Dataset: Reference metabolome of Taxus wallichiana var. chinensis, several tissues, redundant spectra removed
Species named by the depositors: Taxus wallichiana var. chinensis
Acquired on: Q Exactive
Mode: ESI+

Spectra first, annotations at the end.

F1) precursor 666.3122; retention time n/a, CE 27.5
105.0339  1.00 (C7H5O+)
159.0807  0.11 (C11H11O+)
197.0960  0.11 (C14H13O+)
199.1136  0.15
207.1166  0.11 (C16H15+)
209.0962  0.23 (C15H13O+)
211.1118  0.27 (C15H15O+)
225.1272  0.11 (C16H17O+)
239.1428  0.11 (C17H19O+)
253.1229  0.34 (C17H17O2+)
265.1589  0.31 (C19H21O+)
275.1439  0.19 (C20H19O+)
293.1538  0.56 (C20H21O2+)
311.1656  0.36
371.1852  0.12 (C22H27O5+)
389.1956  0.25 (C22H29O6+)
391.1756  0.66 (C21H27O7+)
431.2055  0.11 (C24H31O7+)
F2) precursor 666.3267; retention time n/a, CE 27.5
79.0549  0.05 (C6H7+)
91.0546  0.08 (C7H7+)
105.0704  0.07 (C8H9+)
107.0496  0.05 (C7H7O+)
107.0860  0.06 (C8H11+)
119.0494  0.37 (C8H7O+)
133.0648  0.05 (C9H9O+)
134.0965  0.88 (C9H12N+)
135.0805  0.05 (C9H11O+)
143.0856  0.05 (C11H11+)
147.0441  0.59 (C9H7O2+)
149.0961  0.05 (C10H13O+)
161.0964  0.05 (C11H13O+)
189.0542  0.06 (C11H9O3+)
252.1229  0.18 (C13H18NO4+)
313.1801  0.08 (C20H25O3+)
355.1898  0.05 (C22H27O4+)
666.3271  1.00 (precursor)
F3) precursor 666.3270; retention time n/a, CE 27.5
72.0451  1.00 (C3H6NO+)
105.0701  0.25 (C8H9+)
107.0859  0.26 (C8H11+)
119.0493  0.25 (C8H7O+)
119.0859  0.16 (C9H11+)
121.1014  0.28 (C9H13+)
134.0964  0.63 (C9H12N+)
147.0440  0.35 (C9H7O2+)
183.1167  0.61 (C14H15+)
192.1019  0.40 (C11H14NO2+)
197.1321  0.14 (C15H17+)
211.1478  0.12 (C16H19+)
239.1789  0.18 (C18H23+)
249.1638  0.18 (C19H21+)
252.1228  0.49 (C13H18NO4+)
267.1739  0.68 (C19H23O+)
285.1852  0.15 (C19H25O2+)
666.3271  0.36 (precursor)
F4) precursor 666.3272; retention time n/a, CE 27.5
105.0703  0.23 (C8H9+)
107.0859  0.38 (C8H11+)
119.0494  0.17 (C8H7O+)
119.0856  0.13 (C9H11+)
121.1013  0.28 (C9H13+)
131.0856  0.15 (C10H11+)
143.0854  0.12 (C11H11+)
147.0440  0.25 (C9H7O2+)
157.1010  0.13 (C12H13+)
183.1168  0.73 (C14H15+)
197.1325  0.18 (C15H17+)
211.1477  0.17 (C16H19+)
239.1789  0.20 (C18H23+)
249.1631  0.20 (C19H21+)
252.1229  0.44 (C13H18NO4+)
267.1741  1.00 (C19H23O+)
285.1846  0.21 (C19H25O2+)
666.3262  0.29 (precursor)
F5) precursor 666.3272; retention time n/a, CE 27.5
91.0548  0.16 (C7H7+)
105.0702  0.09 (C8H9+)
111.0810  0.08 (C7H11O+)
131.0494  0.13 (C9H7O+)
134.0965  0.65 (C9H12N+)
139.0755  0.09 (C8H11O2+)
163.0753  0.10 (C10H11O2+)
183.1170  0.19 (C14H15+)
194.1184  0.12 (C11H16NO2+)
195.1174  0.14 (C15H15+)
210.1131  0.17 (C11H16NO3+)
223.1484  0.14 (C17H19+)
237.1633  0.17 (C18H21+)
255.1748  0.08 (C18H23O+)
265.1577  0.12
283.1691  0.29 (C19H23O2+)
301.1803  0.15 (C19H25O3+)
666.3278  1.00 (precursor)

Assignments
F1 (666.3122): Likely formula C33H44O13 ([M+NH4]+, ion C33H48NO13+). Likely class: Prenol lipids.
F2 (666.3267): Likely formula C37H47NO10 ([M+H]+, ion C37H48NO10+).
F3 (666.3270): Ion formula C37H48NO10+; adduct and structure open. Likely class: Prenol lipids.
F4 (666.3272): Ion formula C37H48NO10+; adduct and structure open. Likely class: Prenol lipids.
F5 (666.3272): Ion formula C37H48NO10+; adduct and structure open.
